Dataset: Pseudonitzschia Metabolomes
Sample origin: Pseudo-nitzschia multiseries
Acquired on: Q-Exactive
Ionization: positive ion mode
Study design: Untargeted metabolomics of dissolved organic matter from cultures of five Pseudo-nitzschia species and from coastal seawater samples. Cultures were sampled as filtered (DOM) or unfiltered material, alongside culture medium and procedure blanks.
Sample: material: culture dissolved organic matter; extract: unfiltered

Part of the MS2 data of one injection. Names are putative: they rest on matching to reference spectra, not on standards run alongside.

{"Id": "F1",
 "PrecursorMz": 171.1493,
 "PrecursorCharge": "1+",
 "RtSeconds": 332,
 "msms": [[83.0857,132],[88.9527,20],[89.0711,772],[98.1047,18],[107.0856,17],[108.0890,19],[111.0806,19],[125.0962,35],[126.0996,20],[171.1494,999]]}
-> Ion C9H19N2O+, likely [M+H]+ of C9H18N2O; structure open.
Annotated peaks: 171.1494 C9H19N2O+ precursor; 125.0962 C8H13O+ (loss of CH6N2); 89.0711 C3H9N2O+ (loss of C6H10); 83.0857 C6H11+ (loss of C3H8N2O)
Structure candidates for C9H18N2O [M+H]+, most likely first: 2-amino-N-cyclohexylpropanamide, CC(N)C(=O)NC1CCCCC1 (0.08); 2-(methylamino)-N-(1-methylcyclopentyl)acetamide, CNCC(=O)NC1(C)CCCC1 (0.04); 1-Cyclohexyl-3-ethylurea, CCNC(=O)NC1CCCCC1 (0.04); not listed (0.84)

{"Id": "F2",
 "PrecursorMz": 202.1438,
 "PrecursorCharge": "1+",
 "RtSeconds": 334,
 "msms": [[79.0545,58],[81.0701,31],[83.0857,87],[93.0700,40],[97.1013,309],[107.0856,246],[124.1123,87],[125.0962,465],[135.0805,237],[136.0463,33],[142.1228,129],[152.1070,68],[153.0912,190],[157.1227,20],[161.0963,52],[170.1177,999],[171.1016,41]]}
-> Ion C10H20NO3+, likely [M+H]+ of C10H19NO3; structure open. Class: Fatty Acyls.
Annotated peaks: 171.1016 C9H15O3+ (loss of CH5N); 170.1177 C9H16NO2+ (loss of CH4O); 153.0912 C9H13O2+ (loss of CH7NO); 152.1070 C9H14NO+ (loss of CH6O2); 142.1228 C8H16NO+ (loss of C2H4O2); 135.0805 C9H11O+ (loss of CH9NO2); 125.0962 C8H13O+ (loss of C2H7NO2); 124.1123 C8H14N+ (loss of C2H6O3); 107.0856 C8H11+ (loss of C2H9NO3); 97.1013 C7H13+; 93.0700 C7H9+; 83.0857 C6H11+; 79.0545 C6H7+
Structure candidates for C10H19NO3 [M+H]+, most likely first: methyl 9-amino-9-oxononanoate, COC(=O)CCCCCCCC(N)=O (0.42); 10-amino-10-oxodecanoic acid, NC(=O)CCCCCCCCC(=O)O (0.03); 8-amino-3,6-dimethyl-8-oxooctanoic acid, CC(CCC(C)CC(=O)O)CC(N)=O (0.03); not listed (0.52)

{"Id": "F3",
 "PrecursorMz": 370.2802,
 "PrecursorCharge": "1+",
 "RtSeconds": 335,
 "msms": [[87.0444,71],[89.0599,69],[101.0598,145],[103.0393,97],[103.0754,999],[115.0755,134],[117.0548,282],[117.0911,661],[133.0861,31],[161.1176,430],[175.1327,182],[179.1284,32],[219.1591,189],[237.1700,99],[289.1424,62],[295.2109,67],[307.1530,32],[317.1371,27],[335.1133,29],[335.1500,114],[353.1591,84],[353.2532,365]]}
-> Ion C17H40NO7+, likely [M+NH4]+ of C17H36O7; structure open. Class: Organooxygen compounds.
Annotated peaks: 353.2532 C17H37O7+ (loss of NH3); 295.2109 C14H31O6+ (loss of C3H9NO); 237.1700 C11H25O5+; 175.1327 C9H19O3+; 161.1176 C8H17O3+; 117.0911 C6H13O2+; 117.0548 C5H9O3+; 115.0755 C6H11O2+; 103.0754 C5H11O2+; 103.0393 C4H7O3+; 101.0598 C5H9O2+; 89.0599 C4H9O2+; 87.0444 C4H7O2+
Structure candidates for C17H36O7 [M+NH4]+, most likely first: CC(O)COC(C)COC(C)COC(C)COC(C)COCCO (in silico) (0.07); OCCCOCCCOCCCOCCCOCCOCCCO (in silico) (0.03); not listed (0.90)

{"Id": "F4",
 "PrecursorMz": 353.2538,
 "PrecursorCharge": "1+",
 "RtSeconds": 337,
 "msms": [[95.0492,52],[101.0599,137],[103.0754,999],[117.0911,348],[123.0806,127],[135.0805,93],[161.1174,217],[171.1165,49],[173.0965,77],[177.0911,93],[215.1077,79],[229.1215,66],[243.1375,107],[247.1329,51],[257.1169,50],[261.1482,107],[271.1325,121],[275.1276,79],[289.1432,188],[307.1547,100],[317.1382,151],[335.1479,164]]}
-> Ion C17H37O7+, likely [M+H]+ of C17H36O7; structure open.
Annotated peaks: 177.0911 C11H13O2+; 173.0965 C12H13O+; 171.1165 C13H15+; 161.1174 C8H17O3+; 135.0805 C9H11O+; 123.0806 C8H11O+; 117.0911 C6H13O2+; 103.0754 C5H11O2+; 101.0599 C5H9O2+; 95.0492 C6H7O+

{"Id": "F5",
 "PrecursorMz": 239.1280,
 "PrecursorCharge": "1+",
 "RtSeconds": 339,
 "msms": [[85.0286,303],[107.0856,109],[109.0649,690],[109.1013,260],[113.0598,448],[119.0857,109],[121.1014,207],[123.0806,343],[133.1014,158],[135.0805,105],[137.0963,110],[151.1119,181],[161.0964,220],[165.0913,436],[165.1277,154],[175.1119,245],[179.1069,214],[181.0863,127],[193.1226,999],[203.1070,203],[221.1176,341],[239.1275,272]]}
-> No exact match. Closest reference: Methyl jasmonate, CCC=CCC1C(=O)CCC1CC(=O)OC ([M+H]+ 225.1485), shifted by +13.9793 (+O -H2). Ion C13H19O4+, neutral C13H18O4. The link is tentative.
Annotated peaks: 239.1275 C13H19O4+ precursor; 221.1176 C13H17O3+ (loss of H2O); 203.1070 C13H15O2+ (loss of 2 H2O); 193.1226 C12H17O2+ (loss of CH2O2); 179.1069 C11H15O2+ (loss of C2H4O2); 175.1119 C12H15O+ (loss of CH2O2 + H2O); 165.1277 C11H17O+ (loss of C2H2O3); 165.0913 C10H13O2+ (loss of C3H6O2); 161.0964 C11H13O+ (loss of C2H6O3); 151.1119 C10H15O+ (loss of C3H4O3); 137.0963 C9H13O+; 135.0805 C9H11O+; 133.1014 C10H13+; 123.0806 C8H11O+; 121.1014 C9H13+; 119.0857 C9H11+; 109.1013 C8H13+; 109.0649 C7H9O+; 107.0856 C8H11+

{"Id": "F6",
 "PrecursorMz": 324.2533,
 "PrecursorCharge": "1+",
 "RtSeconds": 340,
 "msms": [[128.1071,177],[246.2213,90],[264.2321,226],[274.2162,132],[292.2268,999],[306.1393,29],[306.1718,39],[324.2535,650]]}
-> The ion is C19H34NO3+.
Annotated peaks: 324.2535 C19H34NO3+ precursor; 292.2268 C18H30NO2+ (loss of CH4O); 274.2162 C18H28NO+ (loss of CH6O2); 264.2321 C17H30NO+ (loss of C2H4O2); 246.2213 C17H28N+ (loss of C2H6O3); 128.1071 C7H14NO+

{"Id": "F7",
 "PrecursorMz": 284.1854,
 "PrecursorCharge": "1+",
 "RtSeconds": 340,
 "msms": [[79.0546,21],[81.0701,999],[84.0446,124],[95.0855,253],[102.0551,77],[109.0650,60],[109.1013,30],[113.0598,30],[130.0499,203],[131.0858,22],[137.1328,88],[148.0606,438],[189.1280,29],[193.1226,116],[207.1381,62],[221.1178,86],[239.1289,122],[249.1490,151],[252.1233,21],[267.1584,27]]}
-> Tentative: N-geranyl-L-glutamic acid (C15H26NO4, [M]+), CC(C)=CCCC(C)=CC[NH2+]C(CCC(=O)O)C(=O)O, or a close isomer. Belongs to Carboxylic acids and derivatives.
Annotated peaks: 148.0606 C5H10NO4+; 137.1328 C10H17+; 130.0499 C5H8NO3+; 109.1013 C8H13+; 102.0551 C4H8NO2+; 95.0855 C7H11+; 84.0446 C4H6NO+; 81.0701 C6H9+; 79.0546 C6H7+

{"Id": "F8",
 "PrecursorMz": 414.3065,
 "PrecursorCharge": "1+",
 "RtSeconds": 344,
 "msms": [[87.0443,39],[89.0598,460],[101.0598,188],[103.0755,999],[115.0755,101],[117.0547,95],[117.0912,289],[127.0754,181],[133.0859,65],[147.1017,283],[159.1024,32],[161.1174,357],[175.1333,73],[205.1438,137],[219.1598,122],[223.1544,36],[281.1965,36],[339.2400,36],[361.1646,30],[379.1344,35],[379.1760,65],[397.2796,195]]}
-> Ion C19H44NO8+, likely [M+NH4]+ of C19H40O8; structure open. Class: Organooxygen compounds.
Annotated peaks: 397.2796 C19H41O8+ (loss of NH3); 219.1598 C11H23O4+; 205.1438 C10H21O4+; 175.1333 C9H19O3+; 161.1174 C8H17O3+; 147.1017 C7H15O3+; 133.0859 C6H13O3+; 127.0754 C7H11O2+; 117.0912 C6H13O2+; 117.0547 C5H9O3+; 115.0755 C6H11O2+; 103.0755 C5H11O2+; 101.0598 C5H9O2+; 89.0598 C4H9O2+

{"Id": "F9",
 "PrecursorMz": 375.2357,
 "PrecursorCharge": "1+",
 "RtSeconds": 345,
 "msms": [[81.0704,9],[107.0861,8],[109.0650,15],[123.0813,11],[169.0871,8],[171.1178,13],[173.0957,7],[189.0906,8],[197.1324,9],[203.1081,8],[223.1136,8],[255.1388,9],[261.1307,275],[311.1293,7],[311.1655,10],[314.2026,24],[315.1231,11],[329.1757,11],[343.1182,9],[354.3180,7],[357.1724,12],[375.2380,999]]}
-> Ion C17H36NaO7+, likely [M+Na]+ of C17H36O7; structure open. This ion alone may not settle the call.
Annotated peaks: 375.2380 C17H36NaO7+ precursor; 261.1307 C10H22NaO6+; 171.1178 C13H15+; 109.0650 C7H9O+

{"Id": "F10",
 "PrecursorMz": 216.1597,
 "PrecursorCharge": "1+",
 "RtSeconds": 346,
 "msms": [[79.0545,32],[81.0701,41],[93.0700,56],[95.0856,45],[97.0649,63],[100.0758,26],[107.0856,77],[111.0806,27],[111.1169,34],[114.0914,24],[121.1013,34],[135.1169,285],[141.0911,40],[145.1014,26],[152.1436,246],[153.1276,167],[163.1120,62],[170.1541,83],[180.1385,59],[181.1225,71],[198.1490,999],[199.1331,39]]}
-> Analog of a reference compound (CCCC(C)CC(CN)CC(=O)O); mass difference +27.9949, +CO. Likely C11H21NO3, observed as [M+H]+. The link is tentative.
Annotated peaks: 199.1331 C11H19O3+ (loss of NH3); 198.1490 C11H20NO2+ (loss of H2O); 181.1225 C11H17O2+ (loss of H2O + NH3); 180.1385 C11H18NO+ (loss of 2 H2O); 170.1541 C10H20NO+ (loss of CH2O2); 163.1120 C11H15O+ (loss of 2 H2O + NH3); 153.1276 C10H17O+ (loss of CH5NO2); 152.1436 C10H18N+ (loss of CH2O2 + H2O); 135.1169 C10H15+ (loss of CH7NO3); 111.1169 C8H15+; 111.0806 C7H11O+; 107.0856 C8H11+; 100.0758 C5H10NO+; 97.0649 C6H9O+; 95.0856 C7H11+; 93.0700 C7H9+; 81.0701 C6H9+; 79.0545 C6H7+

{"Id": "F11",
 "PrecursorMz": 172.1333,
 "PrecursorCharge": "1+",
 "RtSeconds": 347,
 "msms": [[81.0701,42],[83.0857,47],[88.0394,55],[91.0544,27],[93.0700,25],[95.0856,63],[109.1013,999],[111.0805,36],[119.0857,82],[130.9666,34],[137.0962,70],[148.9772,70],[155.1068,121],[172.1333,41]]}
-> Ion C9H18NO2+, likely [M+NH4]+ of C9H14O2; structure open.
Annotated peaks: 172.1333 C9H18NO2+ precursor; 155.1068 C9H15O2+ (loss of NH3); 137.0962 C9H13O+ (loss of H2O + NH3); 119.0857 C9H11+ (loss of 2 H2O + NH3); 109.1013 C8H13+ (loss of CH5NO2); 95.0856 C7H11+ (loss of C2H7NO2); 83.0857 C6H11+ (loss of C3H7NO2); 81.0701 C6H9+ (loss of C3H9NO2)

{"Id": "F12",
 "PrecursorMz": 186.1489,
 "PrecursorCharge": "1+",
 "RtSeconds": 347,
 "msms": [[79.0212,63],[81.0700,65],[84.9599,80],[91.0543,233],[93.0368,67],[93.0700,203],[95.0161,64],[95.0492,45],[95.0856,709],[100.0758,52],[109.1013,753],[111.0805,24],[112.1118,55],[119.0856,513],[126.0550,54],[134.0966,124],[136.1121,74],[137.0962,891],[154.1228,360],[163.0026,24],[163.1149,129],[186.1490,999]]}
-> The ion is C10H20NO2+.
Annotated peaks: 186.1490 C10H20NO2+ precursor; 154.1228 C9H16NO+ (loss of CH4O); 137.0962 C9H13O+ (loss of CH7NO); 136.1121 C9H14N+ (loss of CH6O2); 134.0966 C9H12N+ (loss of CH8O2); 119.0856 C9H11+ (loss of CH9NO2); 112.1118 C7H14N+ (loss of C3H6O2); 109.1013 C8H13+ (loss of C2H7NO2); 100.0758 C5H10NO+ (loss of C5H10O); 95.0856 C7H11+ (loss of C3H9NO2); 95.0492 C6H7O+ (loss of C4H13NO); 93.0700 C7H9+ (loss of C3H11NO2); 91.0543 C7H7+ (loss of C3H13NO2); 81.0700 C6H9+

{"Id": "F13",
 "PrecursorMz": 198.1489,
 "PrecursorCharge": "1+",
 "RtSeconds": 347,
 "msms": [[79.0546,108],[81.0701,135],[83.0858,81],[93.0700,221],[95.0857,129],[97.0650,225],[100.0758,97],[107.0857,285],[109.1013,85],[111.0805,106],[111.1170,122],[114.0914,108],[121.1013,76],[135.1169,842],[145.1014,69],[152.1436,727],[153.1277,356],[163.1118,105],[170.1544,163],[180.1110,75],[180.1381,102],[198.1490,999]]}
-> The ion is C11H20NO2+.
Annotated peaks: 198.1490 C11H20NO2+ precursor; 180.1381 C11H18NO+ (loss of H2O); 170.1544 C10H20NO+ (loss of CO); 163.1118 C11H15O+ (loss of H2O + NH3); 153.1277 C10H17O+ (loss of CH3NO); 152.1436 C10H18N+ (loss of CH2O2); 145.1014 C11H13+ (loss of 2 H2O + NH3); 135.1169 C10H15+ (loss of CH5NO2); 121.1013 C9H13+ (loss of C2H7NO2); 114.0914 C6H12NO+ (loss of C5H8O); 111.1170 C8H15+ (loss of C3H5NO2); 111.0805 C7H11O+ (loss of C4H9NO); 109.1013 C8H13+ (loss of C3H7NO2); 107.0857 C8H11+ (loss of C3H9NO2); 100.0758 C5H10NO+ (loss of C6H10O); 97.0650 C6H9O+; 95.0857 C7H11+; 93.0700 C7H9+; 83.0858 C6H11+; 81.0701 C6H9+; 79.0546 C6H7+

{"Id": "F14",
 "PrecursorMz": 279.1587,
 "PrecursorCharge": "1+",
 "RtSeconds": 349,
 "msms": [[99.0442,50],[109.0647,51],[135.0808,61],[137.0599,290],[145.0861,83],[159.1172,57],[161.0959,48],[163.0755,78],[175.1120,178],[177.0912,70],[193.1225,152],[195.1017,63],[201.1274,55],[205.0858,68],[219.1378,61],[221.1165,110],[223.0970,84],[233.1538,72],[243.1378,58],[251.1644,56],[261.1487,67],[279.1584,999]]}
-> The ion is C16H23O4+.
Annotated peaks: 279.1584 C16H23O4+ precursor; 261.1487 C16H21O3+ (loss of H2O); 251.1644 C15H23O3+ (loss of CO); 243.1378 C16H19O2+ (loss of 2 H2O); 233.1538 C15H21O2+ (loss of CH2O2); 223.0970 C12H15O4+ (loss of C4H8); 219.1378 C14H19O2+ (loss of C2H4O2); 205.0858 C12H13O3+ (loss of C4H10O); 201.1274 C14H17O+ (loss of C2H6O3); 195.1017 C11H15O3+ (loss of C5H8O); 193.1225 C12H17O2+ (loss of C4H6O2); 177.0912 C11H13O2+; 175.1120 C12H15O+; 163.0755 C10H11O2+; 161.0959 C11H13O+; 159.1172 C12H15+; 145.0861 C7H13O3+; 137.0599 C8H9O2+; 135.0808 C9H11O+; 109.0647 C7H9O+; 99.0442 C5H7O2+

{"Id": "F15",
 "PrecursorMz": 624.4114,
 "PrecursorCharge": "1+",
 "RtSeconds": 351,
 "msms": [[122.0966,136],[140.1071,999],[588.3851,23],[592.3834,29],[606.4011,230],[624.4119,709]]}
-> Formula only (level 4): C34H57NO9, [M+H]+.
Annotated peaks: 624.4119 C34H58NO9+ precursor; 606.4011 C34H56NO8+ (loss of H2O); 140.1071 C8H14NO+; 122.0966 C8H12N+

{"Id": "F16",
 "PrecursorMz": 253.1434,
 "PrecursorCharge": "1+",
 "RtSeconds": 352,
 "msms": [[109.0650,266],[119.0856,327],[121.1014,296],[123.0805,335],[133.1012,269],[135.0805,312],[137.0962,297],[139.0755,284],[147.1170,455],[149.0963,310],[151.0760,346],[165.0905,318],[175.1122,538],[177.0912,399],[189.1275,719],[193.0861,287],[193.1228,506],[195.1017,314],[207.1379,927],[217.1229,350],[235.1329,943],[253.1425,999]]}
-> Level 3: related to the [M+H-H2O]+ ion of artemisinin, CC1CCC2C(C)C(=O)OC3OC4(C)CCC1C32OO4, with -C (-12.0000 Da). Ion formula C14H21O4+. The formula is firmer than the structure.
Annotated peaks: 253.1425 C14H21O4+ precursor; 235.1329 C14H19O3+ (loss of H2O); 217.1229 C14H17O2+ (loss of 2 H2O); 207.1379 C13H19O2+ (loss of CH2O2); 195.1017 C11H15O3+ (loss of C3H6O); 193.1228 C12H17O2+ (loss of C2H4O2); 189.1275 C13H17O+ (loss of CH2O2 + H2O); 177.0912 C11H13O2+ (loss of C3H8O2); 175.1122 C12H15O+ (loss of C2H6O3); 165.0905 C10H13O2+ (loss of C4H8O2); 151.0760 C9H11O2+; 149.0963 C10H13O+; 147.1170 C11H15+; 139.0755 C8H11O2+; 137.0962 C9H13O+; 135.0805 C9H11O+; 133.1012 C10H13+; 123.0805 C8H11O+; 121.1014 C9H13+; 119.0856 C9H11+; 109.0650 C7H9O+

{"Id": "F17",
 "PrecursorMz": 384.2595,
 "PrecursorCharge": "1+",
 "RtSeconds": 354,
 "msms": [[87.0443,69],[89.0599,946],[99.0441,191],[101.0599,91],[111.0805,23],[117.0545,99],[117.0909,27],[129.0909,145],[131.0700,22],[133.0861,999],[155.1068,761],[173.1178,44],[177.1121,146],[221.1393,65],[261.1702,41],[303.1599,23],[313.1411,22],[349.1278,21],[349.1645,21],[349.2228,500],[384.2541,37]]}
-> Ion C17H38NO8+, likely [M+NH4]+ of C17H34O8; structure open.
Annotated peaks: 349.2228 C17H33O7+ (loss of H2O + NH3); 221.1393 C10H21O5+; 177.1121 C8H17O4+; 173.1178 C9H17O3+; 155.1068 C9H15O2+; 133.0861 C6H13O3+; 129.0909 C7H13O2+; 117.0545 C5H9O3+; 101.0599 C5H9O2+; 99.0441 C5H7O2+; 89.0599 C4H9O2+; 87.0443 C4H7O2+

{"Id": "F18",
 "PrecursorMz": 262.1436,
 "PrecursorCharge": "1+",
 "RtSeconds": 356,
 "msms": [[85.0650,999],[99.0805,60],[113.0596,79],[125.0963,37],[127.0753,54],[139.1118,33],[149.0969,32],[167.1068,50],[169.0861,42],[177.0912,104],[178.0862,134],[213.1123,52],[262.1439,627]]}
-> The ion is C15H20NO3+.
Annotated peaks: 262.1439 C15H20NO3+ precursor; 178.0862 C10H12NO2+ (loss of C5H8O); 177.0912 C11H13O2+ (loss of C4H7NO); 169.0861 C9H13O3+ (loss of C6H7N); 167.1068 C10H15O2+ (loss of C5H5NO); 127.0753 C7H11O2+; 113.0596 C6H9O2+; 99.0805 C6H11O+; 85.0650 C5H9O+

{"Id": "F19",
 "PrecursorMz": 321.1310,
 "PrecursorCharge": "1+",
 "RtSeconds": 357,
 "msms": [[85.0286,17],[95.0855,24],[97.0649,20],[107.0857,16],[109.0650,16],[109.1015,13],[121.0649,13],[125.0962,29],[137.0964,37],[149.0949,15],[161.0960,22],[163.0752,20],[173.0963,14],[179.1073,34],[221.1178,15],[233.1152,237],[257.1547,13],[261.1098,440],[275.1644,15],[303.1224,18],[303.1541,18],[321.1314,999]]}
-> Ion C15H22NaO6+, likely [M+Na]+ of C15H22O6; structure open.
Annotated peaks: 321.1314 C15H22NaO6+ precursor; 261.1098 C13H18NaO4+ (loss of C2H4O2); 233.1152 C12H18NaO3+ (loss of C3H4O3); 179.1073 C11H15O2+; 163.0752 C10H11O2+; 161.0960 C11H13O+; 137.0964 C9H13O+; 125.0962 C8H13O+; 97.0649 C6H9O+; 95.0855 C7H11+

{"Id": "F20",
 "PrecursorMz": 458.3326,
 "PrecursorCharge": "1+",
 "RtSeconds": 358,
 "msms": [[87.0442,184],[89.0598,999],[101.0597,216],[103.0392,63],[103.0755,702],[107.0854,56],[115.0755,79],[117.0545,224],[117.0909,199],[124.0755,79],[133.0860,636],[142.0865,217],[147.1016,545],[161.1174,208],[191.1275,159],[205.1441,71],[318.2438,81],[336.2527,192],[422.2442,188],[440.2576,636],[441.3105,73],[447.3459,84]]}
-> The ion is C21H48NO9+. Class: Organooxygen compounds.
Annotated peaks: 205.1441 C10H21O4+; 191.1275 C9H19O4+; 161.1174 C8H17O3+; 147.1016 C7H15O3+; 133.0860 C6H13O3+; 117.0909 C6H13O2+; 117.0545 C5H9O3+; 115.0755 C6H11O2+; 107.0854 C8H11+; 103.0755 C5H11O2+; 103.0392 C4H7O3+; 101.0597 C5H9O2+; 89.0598 C4H9O2+; 87.0442 C4H7O2+

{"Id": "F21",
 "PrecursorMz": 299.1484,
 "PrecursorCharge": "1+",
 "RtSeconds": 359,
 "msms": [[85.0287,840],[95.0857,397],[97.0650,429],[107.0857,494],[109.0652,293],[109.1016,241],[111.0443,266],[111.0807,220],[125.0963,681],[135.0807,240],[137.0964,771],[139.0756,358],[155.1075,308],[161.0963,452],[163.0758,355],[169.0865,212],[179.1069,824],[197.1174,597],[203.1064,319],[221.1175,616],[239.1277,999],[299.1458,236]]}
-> Ion C15H23O6+, likely [M+H]+ of C15H22O6; structure open.
Annotated peaks: 239.1277 C13H19O4+ (loss of C2H4O2); 221.1175 C13H17O3+ (loss of C2H6O3); 203.1064 C13H15O2+ (loss of C2H8O4); 197.1174 C11H17O3+; 179.1069 C11H15O2+; 169.0865 C9H13O3+; 163.0758 C10H11O2+; 161.0963 C11H13O+; 155.1075 C9H15O2+; 139.0756 C8H11O2+; 137.0964 C9H13O+; 135.0807 C9H11O+; 125.0963 C8H13O+; 111.0807 C7H11O+; 111.0443 C6H7O2+; 109.1016 C8H13+; 109.0652 C7H9O+; 107.0857 C8H11+; 97.0650 C6H9O+; 95.0857 C7H11+; 85.0287 C4H5O2+

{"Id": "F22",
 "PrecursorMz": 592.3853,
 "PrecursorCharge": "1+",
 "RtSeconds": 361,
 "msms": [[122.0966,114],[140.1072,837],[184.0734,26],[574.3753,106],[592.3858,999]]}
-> The ion is C33H54NO8+.
Annotated peaks: 592.3858 C33H54NO8+ precursor; 574.3753 C33H52NO7+ (loss of H2O); 140.1072 C8H14NO+; 122.0966 C8H12N+

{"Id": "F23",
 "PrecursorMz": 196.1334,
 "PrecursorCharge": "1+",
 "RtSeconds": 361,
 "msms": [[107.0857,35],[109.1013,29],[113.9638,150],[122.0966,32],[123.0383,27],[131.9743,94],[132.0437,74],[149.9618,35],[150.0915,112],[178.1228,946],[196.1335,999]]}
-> The ion is C11H18NO2+.
Annotated peaks: 196.1335 C11H18NO2+ precursor; 178.1228 C11H16NO+ (loss of H2O); 150.0915 C9H12NO+ (loss of C2H6O)

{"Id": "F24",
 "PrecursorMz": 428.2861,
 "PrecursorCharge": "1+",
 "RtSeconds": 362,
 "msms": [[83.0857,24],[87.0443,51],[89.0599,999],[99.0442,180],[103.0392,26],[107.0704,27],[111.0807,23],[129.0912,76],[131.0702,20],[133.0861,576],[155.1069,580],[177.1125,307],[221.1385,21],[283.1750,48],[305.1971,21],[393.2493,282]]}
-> Ion C19H42NO9+, likely [M+NH4]+ of C19H38O9; structure open.
Annotated peaks: 393.2493 C19H37O8+ (loss of H2O + NH3); 283.1750 C12H27O7+; 177.1125 C8H17O4+; 155.1069 C9H15O2+; 133.0861 C6H13O3+; 129.0912 C7H13O2+; 99.0442 C5H7O2+; 89.0599 C4H9O2+; 87.0443 C4H7O2+

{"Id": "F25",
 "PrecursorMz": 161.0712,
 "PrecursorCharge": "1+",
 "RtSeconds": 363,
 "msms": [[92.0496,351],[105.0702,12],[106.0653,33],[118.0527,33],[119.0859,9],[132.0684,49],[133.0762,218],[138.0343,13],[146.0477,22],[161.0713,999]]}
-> Ion C9H9N2O+, likely [M+H]+ of C9H8N2O; structure open.
Annotated peaks: 161.0713 C9H9N2O+ precursor; 133.0762 C8H9N2+ (loss of CO); 132.0684 C8H8N2+•; 106.0653 C7H8N+ (loss of C2HNO); 92.0496 C6H6N+ (loss of C3H3NO)
